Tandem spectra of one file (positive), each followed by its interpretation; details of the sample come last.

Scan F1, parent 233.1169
ion at 233.1171, 100 (C14H17O3+ precursor)
ion at 201.0907, 74 (C13H13O2+ (CH4O lost))
ion at 173.0960, 50 (C12H13O+ (C2H4O2 lost))
ion at 145.0648, 37 (C10H9O+ (C4H8O2 lost))
ion at 158.0726, 27 (C11H10O+•)
ion at 145.1012, 17 (C11H13+ (C3H4O3 lost))
ion at 141.0696, 13 (C11H9+ (C3H8O3 lost))
ion at 143.0854, 10 (C11H11+ (C3H6O3 lost))
ion at 169.0643, 10 (C12H9O+ (C2H8O2 lost))
ion at 192.0780, 9 (C11H12O3+•)
ion at 144.0567, 8 (C10H8O+•)
ion at 117.0698, 8 (C9H9+)
ion at 205.0862, 8 (C12H13O3+ (C2H4 lost))
ion at 173.0598, 7 (C11H9O2+ (C3H8O lost))
ID: Composition C14H17O3+; not identified further. Estimated probability 1.00. Retention time: 2.8 min.

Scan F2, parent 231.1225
ion at 83.0856, 100 (C6H11+)
ion at 175.0963, 61 (C8H15O4+ (C3H4O lost))
ion at 111.0804, 47 (C7H11O+)
ion at 231.1221, 35 (C11H19O5+ precursor)
ion at 157.0858, 24 (C8H13O3+ (C3H6O2 lost))
ion at 55.0547, 20 (C4H7+)
ion at 69.0701, 15 (C5H9+)
ion at 57.0339, 12 (C3H5O+)
ion at 129.0909, 10 (C7H13O2+)
ion at 139.0753, 8 (C8H11O2+ (C3H8O3 lost))
ion at 93.0697, 4 (C7H9+)
ion at 121.0647, 4
ion at 95.0854, 3
ion at 79.0544, 3
ID: Composition C11H19O5+; not identified further. Estimated probability 0.99. Retention time: 2.7 min.
Chance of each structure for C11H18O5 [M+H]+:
8-(oxiran-2-ylmethoxy)-8-oxooctanoic acid, O=C(O)CCCCCCC(=O)OCC1CO1 (0.24)
O=C1CCCCCCC(=O)OC(CO)CO1 (in silico) (0.03)
not listed (0.73)

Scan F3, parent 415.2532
ion at 89.0596, 100 (C4H9O2+ from *CCOCCO)
ion at 133.0858, 45 (C6H13O3+ from *CCOCCOCCO)
ion at 216.1231, 9
ion at 177.1119, 7 (C8H17O4+ from *CCOCCOCCOCCO)
ion at 87.0438, 4
ion at 107.0701, 4
ion at 72.0810, 2
ID: [M+H]+ of C18H38O10: Nonaethylene glycol, OCCOCCOCCOCCOCCOCCOCCOCCOCCO. Estimated probability 0.91. Retention time: 2.6 min.
Chance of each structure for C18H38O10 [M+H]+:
Nonaethylene glycol, OCCOCCOCCOCCOCCOCCOCCOCCOCCO (0.91)
not listed (0.09)

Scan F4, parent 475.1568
ion at 475.1576, 100 (C22H28NaO10+ precursor)
ion at 250.0806, 16 (C11H15NaO5+•)
ion at 248.0647, 14 (C11H13NaO5+•)
ion at 205.0469, 8 (C9H10NaO4+)
ion at 445.1443, 7
ion at 218.0541, 4 (C10H11NaO4+•)
ion at 466.9169, 4
ion at 232.1385, 4
ID: Ion C22H28NaO10+, likely [M+Na]+ of C22H28O10; structure open. Estimated probability 0.95. Retention time: 2.9 min.
Chance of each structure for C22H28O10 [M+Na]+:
COc1cc(C(O)C(CO)Oc2c(OC)cc(C(=O)CCO)cc2OC)cc(OC)c1O (in silico) (0.11)
COc1cc(C(O)C(CO)Oc2c(OC)cc(C3OC3CO)cc2OC)cc(OC)c1O (in silico) (0.03)
not listed (0.86)

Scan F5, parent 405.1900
ion at 167.0702, 100 (C9H11O3+)
ion at 163.0751, 23 (C10H11O2+)
ion at 193.0857, 22 (C11H13O3+)
ion at 161.0599, 9 (C10H9O2+)
ion at 107.0492, 7 (C7H7O+)
ion at 168.0736, 6
ion at 133.0644, 5 (C9H9O+)
ion at 131.0487, 5 (C9H7O+)
ion at 181.0859, 3
ion at 145.0648, 3
ion at 187.0750, 2
ID: Composition C22H29O7+; not identified further. Estimated probability 1.00. Retention time: 2.8 min.

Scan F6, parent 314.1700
ion at 296.1596, 100 (C14H22N3O4+ (H2O lost))
ion at 314.1699, 81 (C14H24N3O5+ precursor)
ion at 278.1495, 54 (C14H20N3O3+ (2 H2O lost))
ion at 250.1548, 45 (C13H20N3O2+ (CH2O2 + H2O lost))
ion at 140.0450, 42 (C5H6N3O2+)
ion at 268.1649, 22 (C13H22N3O3+ (CH2O2 lost))
ion at 151.0392, 11 (C8H7O3+)
ion at 114.0664, 10 (C4H8N3O+)
ion at 154.1228, 9 (C9H16NO+)
ion at 109.1008, 6 (C8H13+)
ion at 297.1631, 6
ion at 123.0419, 5
ion at 282.8908, 5
ion at 103.8733, 5
ID: Ion C14H24N3O5+, likely [M+H]+ of C14H23N3O5; structure open. Estimated probability 0.78. Retention time: 2.5 min.

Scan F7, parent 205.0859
ion at 145.0646, 100 (C10H9O+ (C2H4O2 lost))
ion at 173.0596, 80 (C11H9O2+ (CH4O lost))
ion at 117.0697, 44 (C9H9+ (C3H4O3 lost))
ion at 205.0856, 22 (C12H13O3+ precursor)
ion at 103.0541, 13 (C8H7+)
ion at 115.0541, 12 (C9H7+ (C3H6O3 lost))
ion at 190.0620, 8
ion at 146.0681, 6
ion at 155.0600, 5
ion at 174.0628, 5
ion at 161.0597, 4
ion at 91.0540, 3
ion at 130.0411, 2
ion at 129.0698, 2
ID: Composition C12H13O3+; not identified further. Estimated probability 1.00. Retention time: 2.8 min.

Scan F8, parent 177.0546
ion at 149.0598, 100 (C9H9O2+ (CO lost))
ion at 177.0544, 50 (C10H9O3+ precursor)
ion at 131.0856, 33
ion at 121.0651, 15 (C8H9O+ (C2O2 lost))
ion at 69.0339, 12 (C4H5O+)
ion at 106.0414, 11 (C7H6O+•)
ion at 91.0544, 11 (C7H7+ (C3H2O3 lost))
ion at 159.1168, 9
ion at 159.0802, 9
ion at 149.0957, 9
ion at 58.0655, 9
ion at 119.0492, 9 (C8H7O+ (C2H2O2 lost))
ion at 93.0700, 8 (C7H9+ (C3O3 lost))
ion at 133.1007, 8
ID: Composition C10H9O3+; not identified further. Estimated probability 0.90. Retention time: 2.4 min.

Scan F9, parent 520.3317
ion at 89.0597, 100 (C4H9O2+ from *CCOCCO)
ion at 133.0858, 61 (C6H13O3+ from *CCOCCOCCO)
ion at 177.1124, 15 (C8H17O4+ from *CCOCCOCCOCCO)
ion at 87.0440, 5 (C4H7O2+)
ion at 131.0707, 3 (C6H11O3+)
ion at 91.9098, 2
ID: Level 2: undecaethylene glycol | C22H46O12 | [M+NH4]+ | OCCOCCOCCOCCOCCOCCOCCOCCOCCOCCOCCO. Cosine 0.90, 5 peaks. Retention time: 2.9 min.

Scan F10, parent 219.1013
ion at 219.1016, 100 (C13H15O3+ precursor)
ion at 189.0909, 92 (C12H13O2+ (CH2O lost))
ion at 174.0675, 51 (C11H10O2+•)
ion at 201.0908, 39 (C13H13O2+ (H2O lost))
ion at 131.0854, 37 (C10H11+ (C3H4O3 lost))
ion at 159.0803, 36 (C11H11O+ (C2H4O2 lost))
ion at 129.0700, 18 (C10H9+ (C3H6O3 lost))
ion at 157.0642, 17 (C11H9O+ (C2H6O2 lost))
ion at 141.0698, 16 (C11H9+ (C2H6O3 lost))
ion at 169.0646, 15 (C12H9O+ (CH6O2 lost))
ion at 175.0746, 13 (C11H11O2+ (C2H4O lost))
ion at 186.0672, 11 (C12H10O2+•)
ion at 191.1067, 11 (C12H15O2+ (CO lost))
ion at 190.0937, 8
ID: Composition C13H15O3+; not identified further. Estimated probability 1.00. Retention time: 2.7 min.

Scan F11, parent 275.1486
ion at 109.1011, 100 (C8H13+)
ion at 173.1171, 98 (C9H17O3+)
ion at 155.1063, 37 (C9H15O2+)
ion at 275.1481, 35 (C13H23O6+ precursor)
ion at 67.0545, 34 (C5H7+)
ion at 119.0856, 20 (C9H11+)
ion at 189.1266, 12
ion at 95.0854, 10 (C7H11+)
ion at 57.0339, 5 (C3H5O+)
ion at 93.0697, 5 (C7H9+)
ion at 137.0958, 5 (C9H13O+)
ion at 174.1207, 4
ion at 81.0700, 4
ion at 111.0804, 3
ID: Tentative composition C13H23O6+. Estimated probability 0.88. Retention time: 2.9 min.

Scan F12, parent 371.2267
ion at 89.0596, 100 (C4H9O2+ from *CCOCCO)
ion at 133.0857, 52 (C6H13O3+ from *CCOCCOCCO)
ion at 177.1122, 5 (C8H17O4+ from *CCOCCOCCOCCO)
ion at 335.7115, 3
ion at 101.0621, 2
ion at 64.0743, 2
ion at 87.0215, 2
ion at 63.0018, 2
ID: [M+H]+ of C16H34O9: Octaethylene glycol, OCCOCCOCCOCCOCCOCCOCCOCCO. Estimated probability 0.91. Retention time: 2.5 min.
Chance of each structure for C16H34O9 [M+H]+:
Octaethylene glycol, OCCOCCOCCOCCOCCOCCOCCOCCO (0.91)
not listed (0.09)

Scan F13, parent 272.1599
ion at 240.1340, 100 (C11H18N3O3+ (CH4O lost))
ion at 130.1225, 92 (C7H16NO+)
ion at 272.1600, 43 (C12H22N3O4+ precursor)
ion at 87.0552, 20 (C3H7N2O+)
ion at 170.0560, 13 (C6H8N3O3+)
ion at 115.0501, 11 (C4H7N2O2+)
ion at 98.0964, 6 (C6H12N+)
ion at 138.0667, 5 (C6H8N3O+)
ion at 165.0696, 4
ion at 131.1256, 4
ion at 241.1360, 4
ion at 184.0704, 3
ion at 107.0713, 3
ion at 71.0495, 3
ID: Tentative composition C12H22N3O4+. Estimated probability 0.54. Retention time: 2.6 min.

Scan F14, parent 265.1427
ion at 265.1426, 100 (C15H21O4+ precursor)
ion at 193.0857, 50 (C11H13O3+ (C4H8O lost))
ion at 111.0439, 35 (C6H7O2+)
ion at 175.0752, 32 (C11H11O2+ (C4H10O2 lost))
ion at 147.0803, 24 (C10H11O+)
ion at 159.0805, 17 (C11H11O+)
ion at 159.1166, 15 (C12H15+)
ion at 189.0908, 15 (C12H13O2+ (C3H8O2 lost))
ion at 145.1008, 13 (C11H13+)
ion at 105.0698, 12 (C8H9+)
ion at 119.0851, 12 (C9H11+)
ion at 95.0489, 12 (C6H7O+)
ion at 187.1115, 12 (C13H15O+ (C2H6O3 lost))
ion at 133.0646, 11 (C9H9O+)
ID: Composition C15H21O4+; not identified further. Estimated probability 1.00. Retention time: 2.6 min.

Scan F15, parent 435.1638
ion at 233.0807, 100 (C13H13O4+)
ion at 181.0495, 66 (C9H9O4+)
ion at 167.0702, 58 (C9H11O3+)
ion at 417.1540, 51 (C22H25O8+ (H2O lost))
ion at 221.0807, 21 (C12H13O4+)
ion at 107.0493, 14 (C7H7O+)
ion at 205.0856, 9 (C12H13O3+)
ion at 218.0567, 8
ion at 367.1148, 7
ion at 168.0742, 5
ion at 137.0601, 5 (C8H9O2+)
ion at 251.0923, 5 (C13H15O5+)
ion at 419.2040, 5
ion at 364.7888, 4
ID: Ion C22H27O9+, likely [M+H]+ of C22H26O9; structure open. Estimated probability 0.97. Retention time: 3.0 min.
Chance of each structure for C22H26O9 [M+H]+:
Ciwujiatone, COc1cc(C(=O)C2COC(c3cc(OC)c(O)c(OC)c3)C2CO)cc(OC)c1O (0.45)
COc1cc(C2OCC3C2COC3(O)c2cc(OC)c(O)c(OC)c2)cc(OC)c1O (in silico) (0.03)
not listed (0.52)

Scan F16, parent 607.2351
ion at 607.2357, 100 (C28H40NaO13+ precursor)
ion at 189.0522, 97 (C9H10NaO3+)
ion at 445.1834, 68 (C22H30NaO8+)
ion at 190.0586, 12
ion at 444.1755, 9
ion at 446.1881, 9
ion at 185.0423, 3
ion at 291.1194, 3
ion at 545.8067, 2
ion at 335.1350, 2
ID: Ion C28H40NaO13+, likely [M+Na]+ of C28H40O13; structure open. Estimated probability 0.96. Retention time: 2.9 min.
Chance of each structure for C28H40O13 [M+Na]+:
COc1cc(CC(CO)C(CO)Cc2cc(OC)c(OC3OC(CO)C(O)C(O)C3O)c(OC)c2)cc(OC)c1O (0.45)
COCC(Cc1cc(OC)c(O)c(OC)c1)C(COC1OC(CO)C(O)C(O)C1O)Cc1cc(O)c(O)c(OC)c1 (0.04)
COc1cc(CC(CO)C(COC2OC(CO)C(O)C(O)C2O)Cc2cc(OC)c(O)c(OC)c2)cc(OC)c1O (0.03)
not listed (0.48)

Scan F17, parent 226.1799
ion at 226.1801, 100 (C13H24NO2+ precursor)
ion at 116.0704, 77 (C5H10NO2+)
ion at 98.0600, 55 (C5H8NO+)
ion at 87.0441, 9 (C4H7O2+)
ion at 167.0701, 8
ion at 70.0654, 7 (C4H8N+)
ion at 155.0706, 3
ion at 178.0631, 2
ion at 181.0494, 2
ion at 209.0816, 2
ion at 86.0598, 2
ion at 140.1441, 2
ion at 121.1007, 2
ion at 195.0653, 2
ID: Composition C13H24NO2+; not identified further. Estimated probability 0.99. Retention time: 2.9 min.
Chance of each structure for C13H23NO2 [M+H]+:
CC(C)(C)C1=CCN(CCCC(=O)O)CC1 (in silico) (0.13)
not listed (0.87)

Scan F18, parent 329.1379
ion at 175.0754, 100 (C11H11O2+)
ion at 167.0703, 50 (C9H11O3+)
ion at 181.0858, 48 (C10H13O3+)
ion at 161.0594, 33 (C10H9O2+)
ion at 297.1110, 28 (C18H17O4+ (CH4O lost))
ion at 251.1061, 10 (C17H15O2+ (C2H6O3 lost))
ion at 121.0647, 10 (C8H9O+)
ion at 279.1031, 9
ion at 107.0490, 8 (C7H7O+)
ion at 137.0599, 8 (C8H9O2+)
ion at 129.0693, 7 (C10H9+)
ion at 157.0650, 6 (C11H9O+)
ion at 187.0753, 6 (C12H11O2+)
ion at 167.0341, 5 (C8H7O4+)
ID: Composition C19H21O5+; not identified further. Estimated probability 0.97. Retention time: 2.7 min.

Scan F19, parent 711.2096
ion at 549.1566, 100 (C24H30NaO13+)
ion at 711.2114, 35 (C30H40NaO18+ precursor)
ion at 220.0343, 12 (C9H9NaO5+•)
ion at 203.0309, 11 (C9H8NaO4+)
ion at 416.1433, 7
ion at 131.8425, 7
ion at 105.0544, 6 (C4H9O3+)
ID: Ion C30H40NaO18+, likely [M+Na]+ of C30H40O18; structure open. Estimated probability 0.99. Retention time: 2.9 min.
Chance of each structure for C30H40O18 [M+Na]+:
COc1cc(OC2OC(COC(=O)c3cc(OC)c(OC4OC(CO)C(O)C(O)C4O)c(OC)c3)C(O)C(O)C2O)cc(OC)c1OC (in silico) (0.13)
COc1cc(C(=O)OCC2OC(Oc3c(OC)cc(CO)cc3OC)C(O)C(O)C2O)cc(OC)c1OC1OC(CO)C(O)C(O)C1O (in silico) (0.08)
not listed (0.79)

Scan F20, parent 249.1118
ion at 249.1116, 100 (C14H17O4+ precursor)
ion at 159.0804, 30 (C11H11O+ (C3H6O3 lost))
ion at 187.0752, 23 (C12H11O2+ (C2H6O2 lost))
ion at 131.0856, 17 (C10H11+)
ion at 204.0780, 14 (C12H12O3+•)
ion at 189.0899, 12 (C12H13O2+ (C2H4O2 lost))
ion at 231.1005, 10 (C14H15O3+ (H2O lost))
ion at 129.0696, 10 (C10H9+)
ion at 171.0804, 10 (C12H11O+ (C2H6O3 lost))
ion at 157.0643, 8 (C11H9O+ (C3H8O3 lost))
ion at 161.0957, 6 (C11H13O+ (C3H4O3 lost))
ion at 143.0854, 3 (C11H11+)
ion at 221.1166, 3 (C13H17O3+ (CO lost))
ion at 170.0725, 3
ID: Composition C14H17O4+; not identified further. Estimated probability 1.00. Retention time: 2.4 min.

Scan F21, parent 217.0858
ion at 217.0867, 100 (C13H13O3+ precursor)
ion at 156.0568, 35 (C11H8O+•)
ion at 202.0621, 20 (C12H10O3+•)
ion at 184.0520, 10 (C12H8O2+•)
ion at 155.0705, 7
ion at 97.1012, 4
ion at 55.0548, 4 (C4H7+)
ion at 128.0621, 4 (C10H8+•)
ion at 199.0648, 3
ion at 125.0961, 3
ion at 159.0802, 2 (C11H11O+ (C2H2O2 lost))
ion at 189.0916, 2 (C12H13O2+ (CO lost))
ion at 129.0704, 2 (C10H9+ (C3H4O3 lost))
ion at 173.0597, 2 (C11H9O2+ (C2H4O lost))
ID: Composition C13H13O3+; not identified further. Estimated probability 0.99. Retention time: 2.8 min.

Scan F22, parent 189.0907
ion at 189.0909, 100 (C12H13O2+ precursor)
ion at 161.0960, 68 (C11H13O+ (CO lost))
ion at 171.0804, 21 (C12H11O+ (H2O lost))
ion at 143.0855, 18 (C11H11+ (CH2O2 lost))
ion at 95.0491, 10 (C6H7O+ (C6H6O lost))
ion at 161.0596, 10 (C10H9O2+ (C2H4 lost))
ion at 133.1012, 10 (C10H13+ (C2O2 lost))
ion at 147.0799, 8 (C10H11O+ (C2H2O lost))
ion at 129.0702, 8 (C10H9+ (C2H4O2 lost))
ion at 133.0649, 5 (C9H9O+ (C3H4O lost))
ion at 119.0852, 5 (C9H11+ (C3H2O2 lost))
ion at 147.1168, 5
ion at 105.0700, 5 (C8H9+ (C4H4O2 lost))
ion at 171.1170, 5
ID: Composition C12H13O2+; not identified further. Estimated probability 1.00. Retention time: 2.7 min.

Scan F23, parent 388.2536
ion at 89.0597, 100 (C4H9O2+ from *CCOCCO)
ion at 133.0860, 70 (C6H13O3+ from *CCOCCOCCO)
ion at 177.1122, 18 (C8H17O4+ from *CCOCCOCCOCCO)
ion at 371.2277, 15 (C16H35O9+ (NH3 lost))
ion at 107.0696, 3
ion at 281.1832, 3
ion at 185.0046, 3
ID: [M+NH4]+ of C16H34O9: Octaethylene glycol, OCCOCCOCCOCCOCCOCCOCCOCCO. Estimated probability 0.91. Retention time: 2.5 min.
Chance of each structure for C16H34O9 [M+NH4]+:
Octaethylene glycol, OCCOCCOCCOCCOCCOCCOCCOCCO (0.91)
not listed (0.09)

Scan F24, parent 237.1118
ion at 219.1015, 100 (C13H15O3+ (H2O lost))
ion at 159.0803, 54 (C11H11O+ (C2H6O3 lost))
ion at 187.0752, 52 (C12H11O2+ (CH6O2 lost))
ion at 237.1108, 30 (C13H17O4+ precursor)
ion at 189.0907, 28 (C12H13O2+ (CH4O2 lost))
ion at 131.0853, 28 (C10H11+)
ion at 175.0754, 17 (C11H11O2+ (C2H6O2 lost))
ion at 207.1012, 16 (C12H15O3+ (CH2O lost))
ion at 144.0570, 14 (C10H8O+•)
ion at 141.0695, 12 (C11H9+ (C2H8O4 lost))
ion at 174.0673, 11 (C11H10O2+•)
ion at 191.0697, 11 (C11H11O3+ (C2H6O lost))
ion at 129.0696, 9 (C10H9+)
ion at 201.0910, 9 (C13H13O2+ (2 H2O lost))
ID: Ion C13H17O4+, likely [M+H]+ of C13H16O4; structure open. Estimated probability 0.87. Retention time: 2.8 min.
Chance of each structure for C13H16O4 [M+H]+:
COc1cc(C2OCC3COCC32)ccc1O (0.32)
COc1cc(C23COCC2COC3)ccc1O (0.11)
not listed (0.57)

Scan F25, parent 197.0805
ion at 137.0596, 100 (C8H9O2+ (C2H4O2 lost))
ion at 109.0647, 46 (C7H9O+ (C3H4O3 lost))
ion at 91.0542, 42 (C7H7+)
ion at 165.0546, 40 (C9H9O3+ (CH4O lost))
ion at 133.0284, 18
ion at 197.0806, 13 (C10H13O4+ precursor)
ion at 81.0699, 9 (C6H9+)
ion at 79.0544, 8 (C6H7+)
ion at 123.0437, 5 (C7H7O2+ (C3H6O2 lost))
ion at 138.0629, 4
ion at 179.1068, 4
ion at 95.0490, 4 (C6H7O+)
ion at 166.0579, 2
ion at 105.0333, 2
ID: Level 3: related to the [M+H]+ ion of 2,6-Dimethoxy-4-methylphenol, COc1cc(C)cc(OC)c1O, with +CO (+27.9949 Da). That gives C10H12O4 ([M+H]+). Treat the relationship as a lead only. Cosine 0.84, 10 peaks. Retention time: 2.9 min.

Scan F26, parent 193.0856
ion at 193.0857, 100 (C11H13O3+ precursor)
ion at 161.0596, 51 (C10H9O2+ (CH4O lost))
ion at 133.0647, 51 (C9H9O+ (C2H4O2 lost))
ion at 105.0699, 46 (C8H9+ (C3H4O3 lost))
ion at 133.1011, 33
ion at 135.0439, 24 (C8H7O2+ (C3H6O lost))
ion at 147.1167, 12
ion at 119.0853, 10 (C9H11+ (C2H2O3 lost))
ion at 91.0542, 10 (C7H7+)
ion at 175.1113, 8
ion at 58.0655, 7
ion at 165.1273, 6
ion at 151.1118, 3
ion at 135.0804, 3 (C9H11O+ (C2H2O2 lost))
ID: Composition C11H13O3+; not identified further. Estimated probability 1.00. Retention time: 2.7 min.

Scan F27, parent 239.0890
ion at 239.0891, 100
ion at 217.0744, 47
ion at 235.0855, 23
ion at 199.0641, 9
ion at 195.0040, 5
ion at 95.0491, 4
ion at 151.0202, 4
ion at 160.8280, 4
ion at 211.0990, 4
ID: No confident match or formula. Retention time: 2.8 min.

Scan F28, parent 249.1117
ion at 249.1117, 100 (C14H17O4+ precursor)
ion at 159.0804, 29 (C11H11O+ (C3H6O3 lost))
ion at 187.0751, 24 (C12H11O2+ (C2H6O2 lost))
ion at 131.0854, 15 (C10H11+)
ion at 189.0909, 13 (C12H13O2+ (C2H4O2 lost))
ion at 204.0779, 10 (C12H12O3+•)
ion at 161.0957, 9 (C11H13O+ (C3H4O3 lost))
ion at 231.1018, 8 (C14H15O3+ (H2O lost))
ion at 129.0699, 8 (C10H9+)
ion at 157.0650, 7 (C11H9O+ (C3H8O3 lost))
ion at 171.0808, 7 (C12H11O+ (C2H6O3 lost))
ion at 189.1272, 5
ion at 216.0781, 4 (C13H12O3+•)
ion at 128.0617, 4 (C10H8+•)
ID: Composition C14H17O4+; not identified further. Estimated probability 1.00. Retention time: 2.9 min.

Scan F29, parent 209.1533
ion at 151.1117, 100 (C10H15O+ (C3H6O lost))
ion at 123.0804, 59 (C8H11O+ (C5H10O lost))
ion at 209.1535, 47 (C13H21O2+ precursor)
ion at 71.0494, 36 (C4H7O+)
ion at 149.0596, 34
ion at 133.1012, 32 (C10H13+ (C3H8O2 lost))
ion at 99.0440, 30 (C5H7O2+)
ion at 121.0647, 25 (C8H9O+ (C5H12O lost))
ion at 121.1010, 24 (C9H13+ (C4H8O2 lost))
ion at 125.0597, 21 (C7H9O2+ (C6H12 lost))
ion at 107.0857, 21 (C8H11+)
ion at 149.0960, 18 (C10H13O+ (C3H8O lost))
ion at 109.0646, 18 (C7H9O+)
ion at 177.0547, 18
ID: Composition C13H21O2+; not identified further. Estimated probability 1.00. Retention time: 2.8 min.

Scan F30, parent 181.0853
ion at 181.0860, 100 (C10H13O3+ precursor)
ion at 121.0648, 41 (C8H9O+ (C2H4O2 lost))
ion at 93.0698, 40 (C7H9+ (C3H4O3 lost))
ion at 91.0542, 29 (C7H7+ (C3H6O3 lost))
ion at 166.0626, 27 (C9H10O3+•)
ion at 135.0802, 21 (C9H11O+ (CH2O2 lost))
ion at 164.0705, 17
ion at 149.0598, 14 (C9H9O2+ (CH4O lost))
ion at 65.0390, 13 (C5H5+)
ion at 136.0755, 11
ion at 95.0493, 10 (C6H7O+ (C4H6O2 lost))
ion at 163.0750, 5 (C10H11O2+ (H2O lost))
ion at 107.0854, 5 (C8H11+ (C2H2O3 lost))
ion at 123.0438, 5 (C7H7O2+ (C3H6O lost))
ID: Composition C10H13O3+; not identified further. Estimated probability 1.00. Retention time: 2.4 min.

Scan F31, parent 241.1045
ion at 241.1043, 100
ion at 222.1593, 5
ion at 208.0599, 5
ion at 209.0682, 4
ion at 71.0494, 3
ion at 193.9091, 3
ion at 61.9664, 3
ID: Unassigned. Retention time: 2.7 min.

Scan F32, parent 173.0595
ion at 173.0596, 100 (C11H9O2+ precursor)
ion at 145.0647, 90 (C10H9O+ (CO lost))
ion at 117.0697, 68 (C9H9+ (C2O2 lost))
ion at 115.0541, 63 (C9H7+ (C2H2O2 lost))
ion at 103.0541, 26 (C8H7+ (C3H2O2 lost))
ion at 155.0592, 10
ion at 131.0851, 8
ion at 145.1006, 8
ion at 91.0542, 6 (C7H7+ (C4H2O2 lost))
ion at 158.0727, 5
ion at 111.0439, 5
ion at 155.0702, 5
ion at 101.0598, 4
ion at 146.0680, 4
ID: Composition C11H9O2+; not identified further. Estimated probability 1.00. Retention time: 2.8 min.

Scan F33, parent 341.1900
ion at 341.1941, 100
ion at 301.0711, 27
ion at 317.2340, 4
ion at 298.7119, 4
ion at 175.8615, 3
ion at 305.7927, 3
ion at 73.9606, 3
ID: No confident match or formula. Retention time: 2.4 min.

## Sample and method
Sample origin: Homo sapiens
MS platform: Q Exactive
Preparation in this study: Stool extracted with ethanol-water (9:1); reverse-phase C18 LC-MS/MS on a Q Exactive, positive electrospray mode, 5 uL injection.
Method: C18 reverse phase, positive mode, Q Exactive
Treatment: sleep restriction/sleep loss
Material: stool
Time: visit 1
Extract: ethanol-water (9:1)
Dataset: ONR Primary - Stool
Keywords: metabolomics, GNPS, Humans, Sleep
